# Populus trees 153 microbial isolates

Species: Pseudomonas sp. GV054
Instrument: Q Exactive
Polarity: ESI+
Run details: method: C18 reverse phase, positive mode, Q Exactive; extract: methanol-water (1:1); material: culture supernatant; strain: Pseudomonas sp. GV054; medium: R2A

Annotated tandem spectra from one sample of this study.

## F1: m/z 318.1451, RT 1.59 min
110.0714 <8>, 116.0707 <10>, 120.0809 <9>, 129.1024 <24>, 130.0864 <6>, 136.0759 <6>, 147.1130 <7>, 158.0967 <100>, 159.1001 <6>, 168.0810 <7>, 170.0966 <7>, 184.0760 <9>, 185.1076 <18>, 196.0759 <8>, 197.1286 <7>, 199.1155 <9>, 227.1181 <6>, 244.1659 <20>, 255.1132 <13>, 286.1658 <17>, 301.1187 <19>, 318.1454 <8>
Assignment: Ion C16H20N3O4+, likely [M+H]+ of C16H19N3O4; structure open.
Peak assignments: 318.1454 C16H20N3O4+ precursor | 301.1187 C16H17N2O4+ (loss of NH3) | 255.1132 C15H15N2O2+ (loss of CH5NO2) | 227.1181 C14H15N2O+ (loss of C2H5NO3) | 197.1286 C10H17N2O2+ | 196.0759 C13H10NO+ | 185.1076 C12H13N2+ | 184.0760 C12H10NO+ | 170.0966 C12H12N+ | 168.0810 C12H10N+ | 158.0967 C11H12N+ | 147.1130 C6H15N2O2+ | 136.0759 C8H10NO+ | 130.0864 C6H12NO2+ | 116.0707 C5H10NO2+ | 110.0714 C5H8N3+

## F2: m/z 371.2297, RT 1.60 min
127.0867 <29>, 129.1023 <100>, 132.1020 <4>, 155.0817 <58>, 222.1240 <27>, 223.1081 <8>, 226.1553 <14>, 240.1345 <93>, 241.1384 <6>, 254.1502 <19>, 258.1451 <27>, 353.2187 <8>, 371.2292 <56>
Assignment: Ion C17H31N4O5+, likely [M+H]+ of C17H30N4O5; structure open. Likely class: Polypeptides.
Peak assignments: 371.2292 C17H31N4O5+ precursor | 353.2187 C17H29N4O4+ (loss of H2O) | 258.1451 C11H20N3O4+ | 254.1502 C12H20N3O3+ | 240.1345 C11H18N3O3+ | 226.1553 C11H20N3O2+ | 223.1081 C11H15N2O3+ | 222.1240 C11H16N3O2+ | 155.0817 C7H11N2O2+ | 132.1020 C6H14NO2+ | 127.0867 C6H11N2O+

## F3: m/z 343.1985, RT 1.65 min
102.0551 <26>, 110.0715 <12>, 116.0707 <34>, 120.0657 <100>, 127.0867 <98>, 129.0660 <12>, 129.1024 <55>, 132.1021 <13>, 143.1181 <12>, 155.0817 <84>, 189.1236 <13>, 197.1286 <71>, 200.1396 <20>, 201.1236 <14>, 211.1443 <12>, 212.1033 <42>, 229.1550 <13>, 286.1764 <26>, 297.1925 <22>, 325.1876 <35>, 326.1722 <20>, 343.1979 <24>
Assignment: Ion C15H27N4O5+, likely [M+H]+ of C15H26N4O5; structure open. Likely class: Polypeptides.
Peak assignments: 343.1979 C15H27N4O5+ precursor | 326.1722 C15H24N3O5+ (loss of NH3) | 325.1876 C15H25N4O4+ (loss of H2O) | 297.1925 C14H25N4O3+ (loss of CH2O2) | 286.1764 C13H24N3O4+ (loss of C2H3NO) | 229.1550 C11H21N2O3+ | 212.1033 C9H14N3O3+ | 211.1443 C11H19N2O2+ | 201.1236 C9H17N2O3+ | 200.1396 C9H18N3O2+ | 197.1286 C10H17N2O2+ | 189.1236 C8H17N2O3+ | 155.0817 C7H11N2O2+ | 143.1181 C7H15N2O+ | 132.1021 C6H14NO2+ | 129.0660 C5H9N2O2+ | 127.0867 C6H11N2O+ | 116.0707 C5H10NO2+ | 110.0715 C5H8N3+ | 102.0551 C4H8NO2+

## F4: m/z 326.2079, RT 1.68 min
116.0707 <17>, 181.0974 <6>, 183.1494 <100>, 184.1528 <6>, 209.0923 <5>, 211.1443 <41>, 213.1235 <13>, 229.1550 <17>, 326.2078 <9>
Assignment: Ion C16H28N3O4+, likely [M+H]+ of C16H27N3O4; structure open.
Candidates for C16H27N3O4 [M+H]+, with the chance of each: Pro-Ile-Pro, CCC(C)C(NC(=O)C1CCCN1)C(=O)N1CCCC1C(=O)O: 0.47 | Pro-Leu-Pro, CC(C)CC(NC(=O)C1CCCN1)C(=O)N1CCCC1C(=O)O: 0.14 | something else: 0.39
Peak assignments: 326.2078 C16H28N3O4+ precursor | 229.1550 C11H21N2O3+ (loss of C5H7NO) | 213.1235 C10H17N2O3+ | 211.1443 C11H19N2O2+ | 209.0923 C10H13N2O3+ | 183.1494 C10H19N2O+ | 181.0974 C9H13N2O2+ | 116.0707 C5H10NO2+

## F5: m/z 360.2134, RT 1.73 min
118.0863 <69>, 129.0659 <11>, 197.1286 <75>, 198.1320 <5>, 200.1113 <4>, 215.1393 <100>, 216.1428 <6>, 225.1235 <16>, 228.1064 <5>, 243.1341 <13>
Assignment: Ion C16H30N3O6+, likely [M+H]+ of C16H29N3O6; structure open.
Candidates for C16H29N3O6 [M+H]+, with the chance of each: Glu-Leu-Val, CC(C)CC(NC(=O)C(N)CCC(=O)O)C(=O)NC(C(=O)O)C(C)C: 0.20 | Glu-Ile-Val, CCC(C)C(NC(=O)C(N)CCC(=O)O)C(=O)NC(C(=O)O)C(C)C: 0.07 | something else: 0.73
Peak assignments: 243.1341 C11H19N2O4+ | 225.1235 C11H17N2O3+ | 215.1393 C10H19N2O3+ | 197.1286 C10H17N2O2+ | 129.0659 C5H9N2O2+ | 118.0863 C5H12NO2+

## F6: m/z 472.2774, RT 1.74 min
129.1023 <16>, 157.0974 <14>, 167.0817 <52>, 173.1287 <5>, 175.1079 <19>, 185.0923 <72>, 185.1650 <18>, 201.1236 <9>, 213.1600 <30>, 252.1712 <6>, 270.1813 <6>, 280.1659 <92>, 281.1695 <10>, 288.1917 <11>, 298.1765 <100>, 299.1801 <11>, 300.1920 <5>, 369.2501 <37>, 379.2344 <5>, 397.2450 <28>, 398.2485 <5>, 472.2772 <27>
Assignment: Ion C21H38N5O7+, likely [M+H]+ of C21H37N5O7; structure open.
Peak assignments: 472.2772 C21H38N5O7+ precursor | 397.2450 C19H33N4O5+ (loss of C2H5NO2) | 379.2344 C19H31N4O4+ (loss of C2H7NO3) | 369.2501 C18H33N4O4+ | 300.1920 C14H26N3O4+ | 298.1765 C14H24N3O4+ | 288.1917 C13H26N3O4+ | 280.1659 C14H22N3O3+ | 270.1813 C13H24N3O3+ | 252.1712 C13H22N3O2+ | 213.1600 C11H21N2O2+ | 201.1236 C9H17N2O3+ | 185.1650 C10H21N2O+ | 185.0923 C8H13N2O3+ | 175.1079 C7H15N2O3+ | 173.1287 C8H17N2O2+ | 167.0817 C8H11N2O2+ | 157.0974 C7H13N2O2+

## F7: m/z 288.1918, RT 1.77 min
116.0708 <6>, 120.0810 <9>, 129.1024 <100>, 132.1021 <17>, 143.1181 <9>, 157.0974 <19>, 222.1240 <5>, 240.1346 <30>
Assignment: Ion C13H26N3O4+, likely [M+H]+ of C13H25N3O4; structure open.
Peak assignments: 240.1346 C11H18N3O3+ (loss of C2H8O) | 222.1240 C11H16N3O2+ (loss of C2H10O2) | 157.0974 C7H13N2O2+ | 143.1181 C7H15N2O+ | 132.1021 C6H14NO2+ | 116.0708 C5H10NO2+

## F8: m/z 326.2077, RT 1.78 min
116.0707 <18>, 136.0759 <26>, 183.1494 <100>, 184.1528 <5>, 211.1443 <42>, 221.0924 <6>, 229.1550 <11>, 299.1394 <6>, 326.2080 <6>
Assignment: Ion C16H28N3O4+, likely [M+H]+ of C16H27N3O4; structure open.
Peak assignments: 326.2080 C16H28N3O4+ precursor | 229.1550 C11H21N2O3+ (loss of C5H7NO) | 211.1443 C11H19N2O2+ | 183.1494 C10H19N2O+ | 136.0759 C8H10NO+ | 116.0707 C5H10NO2+

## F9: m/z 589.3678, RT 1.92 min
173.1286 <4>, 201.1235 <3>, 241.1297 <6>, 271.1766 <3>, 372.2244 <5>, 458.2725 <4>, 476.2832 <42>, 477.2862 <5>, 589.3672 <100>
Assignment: Ion C25H49N8O8+, likely [M+H]+ of C25H48N8O8; structure open.
Peak assignments: 589.3672 C25H49N8O8+ precursor | 476.2832 C19H38N7O7+ | 458.2725 C19H36N7O6+ | 372.2244 C16H30N5O5+ | 271.1766 C12H23N4O3+ | 241.1297 C10H17N4O3+ | 201.1235 C9H17N2O3+ | 173.1286 C8H17N2O2+

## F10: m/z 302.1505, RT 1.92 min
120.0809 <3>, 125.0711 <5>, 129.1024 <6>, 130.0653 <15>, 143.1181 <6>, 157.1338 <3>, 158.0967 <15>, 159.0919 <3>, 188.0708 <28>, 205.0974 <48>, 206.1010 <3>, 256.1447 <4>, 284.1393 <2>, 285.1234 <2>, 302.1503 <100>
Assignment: Ion C16H20N3O3+, likely [M+H]+ of C16H19N3O3; structure open.
Candidates for C16H19N3O3 [M+H]+, with the chance of each: CC(NC(=O)C1Cc2c([nH]c3ccccc23)C(C)N1)C(=O)O (in silico): 0.07 | prolyltryptophan, O=C(O)C(Cc1c[nH]c2ccccc12)NC(=O)C1CCCN1: 0.06 | something else: 0.87
Peak assignments: 302.1503 C16H20N3O3+ precursor | 285.1234 C16H17N2O3+ (loss of NH3) | 284.1393 C16H18N3O2+ (loss of H2O) | 256.1447 C15H18N3O+ (loss of CH2O2) | 205.0974 C11H13N2O2+ (loss of C5H7NO) | 188.0708 C11H10NO2+ | 159.0919 C10H11N2+ | 158.0967 C11H12N+ | 143.1181 C7H15N2O+ | 130.0653 C9H8N+ | 125.0711 C6H9N2O+

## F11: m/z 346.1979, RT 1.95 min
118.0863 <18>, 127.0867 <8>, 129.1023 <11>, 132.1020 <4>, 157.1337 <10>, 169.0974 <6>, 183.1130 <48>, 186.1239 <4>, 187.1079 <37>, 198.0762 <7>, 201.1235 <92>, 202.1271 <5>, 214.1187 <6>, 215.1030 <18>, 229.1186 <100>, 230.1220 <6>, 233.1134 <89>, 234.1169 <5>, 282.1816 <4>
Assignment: Ion C15H28N3O6+, likely [M+H]+ of C15H27N3O6; structure open.
Peak assignments: 282.1816 C14H24N3O3+ (loss of CH2O2 + H2O) | 233.1134 C9H17N2O5+ | 229.1186 C10H17N2O4+ | 215.1030 C9H15N2O4+ | 214.1187 C9H16N3O3+ | 201.1235 C9H17N2O3+ | 198.0762 C9H12NO4+ | 187.1079 C8H15N2O3+ | 186.1239 C8H16N3O2+ | 183.1130 C9H15N2O2+ | 169.0974 C8H13N2O2+ | 157.1337 C8H17N2O+ | 132.1020 C6H14NO2+ | 127.0867 C6H11N2O+ | 118.0863 C5H12NO2+

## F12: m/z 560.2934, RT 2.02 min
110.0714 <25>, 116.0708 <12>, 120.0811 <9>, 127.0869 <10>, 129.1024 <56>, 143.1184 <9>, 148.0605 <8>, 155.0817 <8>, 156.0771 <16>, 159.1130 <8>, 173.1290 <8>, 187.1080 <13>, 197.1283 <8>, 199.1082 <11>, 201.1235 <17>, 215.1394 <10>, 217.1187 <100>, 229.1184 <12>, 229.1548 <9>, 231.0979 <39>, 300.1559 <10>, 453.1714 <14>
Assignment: Ion C24H42N5O10+, likely [M+H]+ of C24H41N5O10; structure open.
Peak assignments: 300.1559 C13H22N3O5+ | 231.0979 C9H15N2O5+ | 229.1548 C11H21N2O3+ | 229.1184 C10H17N2O4+ | 217.1187 C9H17N2O4+ | 215.1394 C10H19N2O3+ | 201.1235 C9H17N2O3+ | 199.1082 C9H15N2O3+ | 197.1283 C10H17N2O2+ | 187.1080 C8H15N2O3+ | 173.1290 C8H17N2O2+ | 159.1130 C7H15N2O2+ | 156.0771 C6H10N3O2+ | 155.0817 C7H11N2O2+ | 148.0605 C5H10NO4+ | 143.1184 C7H15N2O+ | 127.0869 C6H11N2O+ | 116.0708 C5H10NO2+ | 110.0714 C5H8N3+

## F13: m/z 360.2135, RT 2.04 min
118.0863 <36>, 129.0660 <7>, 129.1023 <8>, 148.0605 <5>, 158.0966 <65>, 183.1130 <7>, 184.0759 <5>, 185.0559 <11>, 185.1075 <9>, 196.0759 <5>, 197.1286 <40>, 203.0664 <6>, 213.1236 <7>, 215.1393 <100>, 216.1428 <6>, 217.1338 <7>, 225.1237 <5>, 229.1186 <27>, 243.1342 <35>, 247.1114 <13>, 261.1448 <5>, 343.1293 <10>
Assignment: Ion C16H30N3O6+, likely [M+H]+ of C16H29N3O6; structure open.
Peak assignments: 261.1448 C11H21N2O5+ (loss of C5H9NO) | 243.1342 C11H19N2O4+ | 229.1186 C10H17N2O4+ | 225.1237 C11H17N2O3+ | 217.1338 C13H17N2O+ | 215.1393 C10H19N2O3+ | 213.1236 C10H17N2O3+ | 203.0664 C7H11N2O5+ | 197.1286 C10H17N2O2+ | 196.0759 C13H10NO+ | 185.1075 C12H13N2+ | 185.0559 C7H9N2O4+ | 184.0759 C12H10NO+ | 183.1130 C9H15N2O2+ | 158.0966 C11H12N+ | 148.0605 C5H10NO4+ | 129.0660 C5H9N2O2+ | 118.0863 C5H12NO2+

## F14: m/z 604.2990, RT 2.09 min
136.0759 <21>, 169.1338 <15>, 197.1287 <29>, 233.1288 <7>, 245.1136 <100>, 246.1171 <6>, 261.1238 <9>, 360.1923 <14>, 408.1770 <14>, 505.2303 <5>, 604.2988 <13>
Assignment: Ion C29H42N5O9+, likely [M+H]+ of C29H41N5O9; structure open.
Candidates for C29H41N5O9 [M+H]+, with the chance of each: CC(C)C(N)C(=O)N1CCCC1C(=O)NC(Cc1ccc(O)cc1)C(=O)N1CCCC1C(=O)NC(CCC(=O)O)C(=O)O (in silico): 0.22 | something else: 0.78
Peak assignments: 604.2988 C29H42N5O9+ precursor | 505.2303 C24H33N4O8+ (loss of C5H9NO) | 408.1770 C19H26N3O7+ | 360.1923 C19H26N3O4+ | 261.1238 C14H17N2O3+ | 245.1136 C10H17N2O5+ | 233.1288 C13H17N2O2+ | 197.1287 C10H17N2O2+ | 169.1338 C9H17N2O+ | 136.0759 C8H10NO+

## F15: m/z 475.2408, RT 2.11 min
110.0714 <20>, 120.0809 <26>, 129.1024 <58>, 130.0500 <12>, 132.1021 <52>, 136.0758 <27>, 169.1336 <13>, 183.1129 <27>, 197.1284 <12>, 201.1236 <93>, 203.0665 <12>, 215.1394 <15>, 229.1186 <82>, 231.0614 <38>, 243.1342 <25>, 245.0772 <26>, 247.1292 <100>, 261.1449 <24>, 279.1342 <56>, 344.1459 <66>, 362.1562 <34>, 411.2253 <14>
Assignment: Ion C20H35N4O9+, likely [M+H]+ of C20H34N4O9; structure open.
Peak assignments: 411.2253 C19H31N4O6+ (loss of CH2O2 + H2O) | 362.1562 C14H24N3O8+ | 344.1459 C14H22N3O7+ | 279.1342 C14H19N2O4+ | 261.1449 C11H21N2O5+ | 247.1292 C10H19N2O5+ | 245.0772 C9H13N2O6+ | 243.1342 C11H19N2O4+ | 231.0614 C8H11N2O6+ | 229.1186 C10H17N2O4+ | 215.1394 C10H19N2O3+ | 203.0665 C7H11N2O5+ | 201.1236 C9H17N2O3+ | 197.1284 C10H17N2O2+ | 183.1129 C9H15N2O2+ | 169.1336 C9H17N2O+ | 136.0758 C8H10NO+ | 132.1021 C6H14NO2+ | 130.0500 C5H8NO3+ | 110.0714 C5H8N3+

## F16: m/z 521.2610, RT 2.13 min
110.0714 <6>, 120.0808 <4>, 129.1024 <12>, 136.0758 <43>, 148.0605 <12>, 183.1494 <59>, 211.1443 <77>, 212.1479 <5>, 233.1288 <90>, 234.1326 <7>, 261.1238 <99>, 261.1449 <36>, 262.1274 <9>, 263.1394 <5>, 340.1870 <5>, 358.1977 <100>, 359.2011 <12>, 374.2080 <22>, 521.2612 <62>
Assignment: Ion C25H37N4O8+, likely [M+H]+ of C25H36N4O8; structure open. Likely class: Polypeptides.
Peak assignments: 521.2612 C25H37N4O8+ precursor | 374.2080 C20H28N3O4+ | 358.1977 C16H28N3O6+ | 340.1870 C16H26N3O5+ | 263.1394 C14H19N2O3+ | 261.1449 C11H21N2O5+ | 261.1238 C14H17N2O3+ | 233.1288 C13H17N2O2+ | 211.1443 C11H19N2O2+ | 183.1494 C10H19N2O+ | 148.0605 C5H10NO4+ | 136.0758 C8H10NO+ | 110.0714 C5H8N3+

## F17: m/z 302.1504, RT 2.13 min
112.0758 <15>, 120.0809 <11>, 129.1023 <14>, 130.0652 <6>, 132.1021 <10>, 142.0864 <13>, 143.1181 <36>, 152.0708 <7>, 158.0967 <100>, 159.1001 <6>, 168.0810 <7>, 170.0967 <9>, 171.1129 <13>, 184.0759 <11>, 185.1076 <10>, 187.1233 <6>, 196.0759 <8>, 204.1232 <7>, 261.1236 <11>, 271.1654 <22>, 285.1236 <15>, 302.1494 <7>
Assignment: Ion C16H20N3O3+, likely [M+H]+ of C16H19N3O3; structure open.
Candidates for C16H19N3O3 [M+H]+, with the chance of each: CC(NC(=O)C1Cc2c([nH]c3ccccc23)C(C)N1)C(=O)O (in silico): 0.16 | something else: 0.84
Peak assignments: 302.1494 C16H20N3O3+ precursor | 285.1236 C16H17N2O3+ (loss of NH3) | 261.1236 C14H17N2O3+ (loss of C2H3N) | 196.0759 C13H10NO+ | 187.1233 C12H15N2+ | 185.1076 C12H13N2+ | 184.0759 C12H10NO+ | 171.1129 C8H15N2O2+ | 170.0967 C12H12N+ | 168.0810 C12H10N+ | 158.0967 C11H12N+ | 152.0708 C8H10NO2+ | 143.1181 C7H15N2O+ | 142.0864 C7H12NO2+ | 132.1021 C6H14NO2+ | 130.0652 C9H8N+ | 112.0758 C6H10NO+

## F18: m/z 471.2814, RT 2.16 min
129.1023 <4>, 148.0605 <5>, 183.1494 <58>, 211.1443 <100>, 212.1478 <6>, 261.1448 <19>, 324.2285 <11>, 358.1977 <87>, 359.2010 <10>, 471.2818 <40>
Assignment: Ion C22H39N4O7+, likely [M+H]+ of C22H38N4O7; structure open.
Peak assignments: 471.2818 C22H39N4O7+ precursor | 358.1977 C16H28N3O6+ | 324.2285 C17H30N3O3+ | 261.1448 C11H21N2O5+ | 211.1443 C11H19N2O2+ | 183.1494 C10H19N2O+ | 148.0605 C5H10NO4+

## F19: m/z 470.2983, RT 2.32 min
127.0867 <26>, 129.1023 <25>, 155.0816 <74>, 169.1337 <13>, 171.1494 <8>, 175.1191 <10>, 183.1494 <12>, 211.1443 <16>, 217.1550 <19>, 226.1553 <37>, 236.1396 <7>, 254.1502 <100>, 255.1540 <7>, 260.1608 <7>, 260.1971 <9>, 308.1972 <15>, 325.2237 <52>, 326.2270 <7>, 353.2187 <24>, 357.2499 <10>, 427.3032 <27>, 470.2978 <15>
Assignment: Ion C22H40N5O6+, likely [M+H]+ of C22H39N5O6; structure open.
Candidates for C22H39N5O6 [M+H]+, with the chance of each: CC(C)C(NC(=O)C(NC(=O)C(NC(=O)C1CCCN1C(=O)CN)C(C)C)C(C)C)C(=O)O (in silico): 0.12 | something else: 0.88
Peak assignments: 470.2978 C22H40N5O6+ precursor | 357.2499 C17H33N4O4+ | 353.2187 C17H29N4O4+ | 325.2237 C16H29N4O3+ | 308.1972 C16H26N3O3+ | 260.1971 C12H26N3O3+ | 260.1608 C11H22N3O4+ | 254.1502 C12H20N3O3+ | 236.1396 C12H18N3O2+ | 226.1553 C11H20N3O2+ | 217.1550 C10H21N2O3+ | 211.1443 C11H19N2O2+ | 183.1494 C10H19N2O+ | 175.1191 C6H15N4O2+ | 171.1494 C9H19N2O+ | 169.1337 C9H17N2O+ | 155.0816 C7H11N2O2+ | 127.0867 C6H11N2O+

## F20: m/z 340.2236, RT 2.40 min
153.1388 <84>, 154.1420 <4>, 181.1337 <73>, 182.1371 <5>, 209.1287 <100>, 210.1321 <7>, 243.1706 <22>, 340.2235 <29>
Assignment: Ion C17H30N3O4+, likely [M+H]+ of C17H29N3O4; structure open.
Peak assignments: 340.2235 C17H30N3O4+ precursor | 243.1706 C12H23N2O3+ (loss of C5H7NO) | 209.1287 C11H17N2O2+ | 181.1337 C10H17N2O+ | 153.1388 C9H17N2+

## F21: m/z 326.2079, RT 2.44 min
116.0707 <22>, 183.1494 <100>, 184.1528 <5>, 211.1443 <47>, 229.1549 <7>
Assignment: Ion C16H28N3O4+, likely [M+H]+ of C16H27N3O4; structure open.
Candidates for C16H27N3O4 [M+H]+, with the chance of each: Pro-Ile-Pro, CCC(C)C(NC(=O)C1CCCN1)C(=O)N1CCCC1C(=O)O: 0.47 | Pro-Leu-Pro, CC(C)CC(NC(=O)C1CCCN1)C(=O)N1CCCC1C(=O)O: 0.14 | something else: 0.39
Peak assignments: 229.1549 C11H21N2O3+ (loss of C5H7NO) | 211.1443 C11H19N2O2+ | 183.1494 C10H19N2O+ | 116.0707 C5H10NO2+

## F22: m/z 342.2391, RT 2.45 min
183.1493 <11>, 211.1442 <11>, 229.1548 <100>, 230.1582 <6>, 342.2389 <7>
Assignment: [M+H]+ of C17H31N3O4: diprotin A, CCC(C)C(N)C(=O)N1CCCC1C(=O)NC(C(=O)O)C(C)CC, or an isomer much like it. Likely class: Carboxylic acids and derivatives.
Candidates for C17H31N3O4 [M+H]+, with the chance of each: diprotin A, CCC(C)C(N)C(=O)N1CCCC1C(=O)NC(C(=O)O)C(C)CC: 0.20 | Leu-Pro-Ile, CCC(C)C(NC(=O)C1CCCN1C(=O)C(N)CC(C)C)C(=O)O: 0.07 | Ile-Pro-Leu, CCC(C)C(N)C(=O)N1CCCC1C(=O)NC(CC(C)C)C(=O)O: 0.06 | Leu-Pro-Leu, CC(C)CC(N)C(=O)N1CCCC1C(=O)NC(CC(C)C)C(=O)O: 0.05 | something else: 0.62
Peak assignments: 342.2389 C17H32N3O4+ precursor | 229.1548 C11H21N2O3+ | 211.1442 C11H19N2O2+ | 183.1493 C10H19N2O+

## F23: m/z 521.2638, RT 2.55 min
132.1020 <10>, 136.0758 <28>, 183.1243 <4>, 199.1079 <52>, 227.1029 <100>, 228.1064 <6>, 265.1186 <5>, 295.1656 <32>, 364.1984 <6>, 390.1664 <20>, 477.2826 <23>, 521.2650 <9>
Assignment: Ion C25H37N4O8+, likely [M+H]+ of C25H36N4O8; structure open.
Peak assignments: 521.2650 C25H37N4O8+ precursor | 390.1664 C19H24N3O6+ | 364.1984 C16H30NO8+ | 295.1656 C15H23N2O4+ | 265.1186 C13H17N2O4+ | 227.1029 C10H15N2O4+ | 199.1079 C9H15N2O3+ | 183.1243 C8H15N4O+ | 136.0758 C8H10NO+ | 132.1020 C6H14NO2+

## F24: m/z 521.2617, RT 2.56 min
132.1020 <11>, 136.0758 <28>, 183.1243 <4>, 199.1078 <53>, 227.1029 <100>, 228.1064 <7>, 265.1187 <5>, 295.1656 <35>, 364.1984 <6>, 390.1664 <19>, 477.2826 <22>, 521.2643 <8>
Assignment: Ion C25H37N4O8+, likely [M+H]+ of C25H36N4O8; structure open. Likely class: Polypeptides.
Peak assignments: 521.2643 C25H37N4O8+ precursor | 390.1664 C19H24N3O6+ | 364.1984 C16H30NO8+ | 295.1656 C15H23N2O4+ | 265.1187 C13H17N2O4+ | 227.1029 C10H15N2O4+ | 199.1078 C9H15N2O3+ | 183.1243 C8H15N4O+ | 136.0758 C8H10NO+ | 132.1020 C6H14NO2+

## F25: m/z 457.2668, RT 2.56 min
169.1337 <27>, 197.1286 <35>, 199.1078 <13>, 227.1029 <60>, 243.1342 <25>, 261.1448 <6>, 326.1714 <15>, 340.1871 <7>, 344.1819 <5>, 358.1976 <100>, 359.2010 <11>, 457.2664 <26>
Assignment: Ion C21H37N4O7+, likely [M+H]+ of C21H36N4O7; structure open.
Peak assignments: 457.2664 C21H37N4O7+ precursor | 358.1976 C16H28N3O6+ (loss of C5H9NO) | 344.1819 C15H26N3O6+ | 340.1871 C16H26N3O5+ | 326.1714 C15H24N3O5+ | 261.1448 C11H21N2O5+ | 243.1342 C11H19N2O4+ | 227.1029 C10H15N2O4+ | 199.1078 C9H15N2O3+ | 197.1286 C10H17N2O2+ | 169.1337 C9H17N2O+
